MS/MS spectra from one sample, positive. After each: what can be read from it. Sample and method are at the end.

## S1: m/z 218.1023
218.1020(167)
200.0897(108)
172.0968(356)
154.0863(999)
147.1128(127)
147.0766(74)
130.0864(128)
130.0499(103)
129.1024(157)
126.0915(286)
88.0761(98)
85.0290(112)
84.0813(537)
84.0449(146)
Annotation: Likely formula C9H15NO5 ([M+H]+, ion C9H16NO5+). Likely class: Carboxylic acids and derivatives. (p = 0.92). It comes off at 0.3 min.
Fragment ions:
  m/z 84.0449 C4H6NO+ (loss of C5H10O4)
  m/z 84.0813 C5H10N+ (loss of C4H6O5)
  m/z 85.0290 C4H5O2+ (loss of C5H11NO3)
  m/z 88.0761 C4H10NO+ (loss of C5H6O4)
  m/z 126.0915 C7H12NO+ (loss of C2H4O4)
  m/z 130.0499 C5H8NO3+ (loss of C4H8O2)
  m/z 130.0864 C6H12NO2+ (loss of C3H4O3)
  m/z 154.0863 C8H12NO2+ (loss of CH2O2 + H2O)
  m/z 172.0968 C8H14NO3+ (loss of CH2O2)
  m/z 218.1020 C9H16NO5+ precursor
Ranked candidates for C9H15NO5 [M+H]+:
  18% CC(=O)C(C)NC(CCC(=O)O)C(=O)O (in silico)
  82% none of these

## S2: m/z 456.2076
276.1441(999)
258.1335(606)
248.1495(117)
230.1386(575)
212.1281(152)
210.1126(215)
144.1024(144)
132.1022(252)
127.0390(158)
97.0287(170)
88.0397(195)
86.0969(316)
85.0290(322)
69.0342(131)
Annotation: Ion formula C18H34NO12+; adduct and structure open. (p = 1.00). It comes off at 0.3 min.
Fragment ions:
  m/z 69.0342 C4H5O+
  m/z 85.0290 C4H5O2+
  m/z 86.0969 C5H12N+
  m/z 88.0397 C3H6NO2+
  m/z 97.0287 C5H5O2+
  m/z 127.0390 C6H7O3+
  m/z 132.1022 C6H14NO2+
  m/z 144.1024 C7H14NO2+
  m/z 210.1126 C11H16NO3+
  m/z 212.1281 C11H18NO3+
  m/z 230.1386 C11H20NO4+
  m/z 248.1495 C11H22NO5+
  m/z 258.1335 C12H20NO5+ (loss of C6H14O7)
  m/z 276.1441 C12H22NO6+ (loss of C6H12O6)

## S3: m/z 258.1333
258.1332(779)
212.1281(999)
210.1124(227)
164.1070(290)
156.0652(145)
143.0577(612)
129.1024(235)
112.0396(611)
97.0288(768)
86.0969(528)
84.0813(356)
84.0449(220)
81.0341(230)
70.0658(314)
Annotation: Ion formula C12H20NO5+; adduct and structure open. Likely class: Carboxylic acids and derivatives. (p = 0.99). It comes off at 0.4 min.
Fragment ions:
  m/z 70.0658 C4H8N+ (loss of C8H12O5)
  m/z 81.0341 C5H5O+ (loss of C7H15NO4)
  m/z 84.0449 C4H6NO+ (loss of C8H14O4)
  m/z 84.0813 C5H10N+ (loss of C7H10O5)
  m/z 86.0969 C5H12N+ (loss of C7H8O5)
  m/z 97.0288 C5H5O2+ (loss of C7H15NO3)
  m/z 112.0396 C5H6NO2+ (loss of C7H14O3)
  m/z 156.0652 C7H10NO3+ (loss of C5H10O2)
  m/z 164.1070 C10H14NO+ (loss of C2H6O4)
  m/z 210.1124 C11H16NO3+ (loss of CH4O2)
  m/z 212.1281 C11H18NO3+ (loss of CH2O2)
  m/z 258.1332 C12H20NO5+ precursor

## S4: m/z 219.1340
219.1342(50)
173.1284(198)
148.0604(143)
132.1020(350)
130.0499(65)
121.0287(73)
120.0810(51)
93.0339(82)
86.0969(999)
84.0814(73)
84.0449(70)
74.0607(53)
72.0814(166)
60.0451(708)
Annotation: Ion formula C9H19N2O4+; adduct and structure open. Likely class: Carboxylic acids and derivatives. (p = 1.00). It comes off at 0.4 min.
Fragment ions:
  m/z 60.0451 C2H6NO+ (loss of C7H13NO3)
  m/z 72.0814 C4H10N+ (loss of C5H9NO4)
  m/z 74.0607 C3H8NO+ (loss of C6H11NO3)
  m/z 84.0449 C4H6NO+ (loss of C5H13NO3)
  m/z 84.0814 C5H10N+ (loss of C4H9NO4)
  m/z 86.0969 C5H12N+ (loss of C4H7NO4)
  m/z 93.0339 C6H5O+ (loss of C3H14N2O3)
  m/z 120.0810 C8H10N+ (loss of CH9NO4)
  m/z 130.0499 C5H8NO3+ (loss of C4H11NO)
  m/z 132.1020 C6H14NO2+ (loss of C3H5NO2)
  m/z 148.0604 C5H10NO4+ (loss of C4H9N)
  m/z 173.1284 C8H17N2O2+ (loss of CH2O2)
  m/z 219.1342 C9H19N2O4+ precursor

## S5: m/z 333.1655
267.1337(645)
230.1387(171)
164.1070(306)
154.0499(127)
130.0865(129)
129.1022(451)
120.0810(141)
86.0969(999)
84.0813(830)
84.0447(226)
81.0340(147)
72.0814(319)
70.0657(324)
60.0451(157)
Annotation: Tentative composition C14H25N2O7+. Likely class: Carboxylic acids and derivatives. (p = 0.78). It comes off at 0.4 min.
Fragment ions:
  m/z 60.0451 C2H6NO+
  m/z 70.0657 C4H8N+
  m/z 72.0814 C4H10N+
  m/z 81.0340 C5H5O+
  m/z 84.0447 C4H6NO+
  m/z 84.0813 C5H10N+
  m/z 86.0969 C5H12N+
  m/z 120.0810 C8H10N+
  m/z 129.1022 C6H13N2O+
  m/z 130.0865 C6H12NO2+
  m/z 154.0499 C7H8NO3+ (loss of C7H17NO4)
  m/z 164.1070 C10H14NO+ (loss of C4H11NO6)
  m/z 230.1387 C11H20NO4+ (loss of C3H5NO3)
  m/z 267.1337 C13H19N2O4+ (loss of CH6O3)

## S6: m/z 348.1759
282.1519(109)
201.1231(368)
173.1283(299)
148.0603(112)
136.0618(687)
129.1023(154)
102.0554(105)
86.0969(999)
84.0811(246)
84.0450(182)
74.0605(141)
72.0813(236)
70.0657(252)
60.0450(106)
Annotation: Likely formula C14H25N3O7 ([M+H]+, ion C14H26N3O7+). Likely class: Polypeptides. (p = 0.95). It comes off at 0.4 min.
Fragment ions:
  m/z 60.0450 C2H6NO+
  m/z 70.0657 C4H8N+
  m/z 72.0813 C4H10N+
  m/z 74.0605 C3H8NO+
  m/z 84.0450 C4H6NO+
  m/z 84.0811 C5H10N+
  m/z 86.0969 C5H12N+
  m/z 102.0554 C4H8NO2+
  m/z 129.1023 C6H13N2O+
  m/z 148.0603 C5H10NO4+
  m/z 173.1283 C8H17N2O2+ (loss of C6H9NO5)
  m/z 201.1231 C9H17N2O3+ (loss of C5H9NO4)
Ranked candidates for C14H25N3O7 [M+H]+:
  14% Leu-Ser-Glu, CC(C)CC(N)C(=O)NC(CO)C(=O)NC(CCC(=O)O)C(=O)O
  86% none of these

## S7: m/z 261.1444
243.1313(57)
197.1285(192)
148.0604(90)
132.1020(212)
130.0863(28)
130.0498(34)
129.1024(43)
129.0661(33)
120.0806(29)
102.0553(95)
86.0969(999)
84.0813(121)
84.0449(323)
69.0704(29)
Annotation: Likely formula C11H20N2O5 ([M+H]+, ion C11H21N2O5+). Likely class: Carboxylic acids and derivatives. (p = 0.98). It comes off at 0.4 min.
Fragment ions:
  m/z 84.0449 C4H6NO+ (loss of C7H15NO4)
  m/z 84.0813 C5H10N+ (loss of C6H11NO5)
  m/z 86.0969 C5H12N+ (loss of C6H9NO5)
  m/z 102.0553 C4H8NO2+ (loss of C7H13NO3)
  m/z 129.1024 C6H13N2O+ (loss of C5H8O4)
  m/z 132.1020 C6H14NO2+ (loss of C5H7NO3)
  m/z 148.0604 C5H10NO4+ (loss of C6H11NO)
  m/z 197.1285 C10H17N2O2+ (loss of CH2O2 + H2O)
Ranked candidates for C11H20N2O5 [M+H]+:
  19% Glu-Leu, CC(C)CC(NC(=O)C(N)CCC(=O)O)C(=O)O
  10% glutamylisoleucine, CCC(C)C(NC(=O)C(N)CCC(=O)O)C(=O)O
  71% none of these

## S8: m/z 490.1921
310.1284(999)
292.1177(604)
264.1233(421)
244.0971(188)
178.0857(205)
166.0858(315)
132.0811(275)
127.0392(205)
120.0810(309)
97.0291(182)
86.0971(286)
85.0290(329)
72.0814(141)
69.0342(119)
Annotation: Likely formula C21H31NO12 ([M+H]+, ion C21H32NO12+). (p = 0.98). It comes off at 0.4 min.
Fragment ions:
  m/z 69.0342 C4H5O+
  m/z 72.0814 C4H10N+
  m/z 85.0290 C4H5O2+
  m/z 86.0971 C5H12N+
  m/z 97.0291 C5H5O2+
  m/z 120.0810 C8H10N+
  m/z 127.0392 C6H7O3+
  m/z 132.0811 C9H10N+
  m/z 166.0858 C9H12NO2+
  m/z 178.0857 C10H12NO2+
  m/z 244.0971 C14H14NO3+
  m/z 264.1233 C14H18NO4+
  m/z 292.1177 C15H18NO5+ (loss of C6H14O7)
  m/z 310.1284 C15H20NO6+ (loss of C6H12O6)
Ranked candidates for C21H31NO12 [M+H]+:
  19% O=C(O)C(Cc1ccccc1)NCC1(O)OCC(O)C(OC2OC(CO)C(O)C(O)C2O)C1O
  5% O=C(O)C(Cc1ccccc1)NCC1(O)OC(CO)C(OC2OC(CO)C(O)C(O)C2O)C1O (in silico)
  76% none of these

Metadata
The study covers: Botrytis cinerea, Bacillus subtilis
Acquired on: Q Exactive HF
Sample: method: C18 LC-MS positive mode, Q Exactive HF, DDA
Title: Botrytis-Bacillus - Interaction
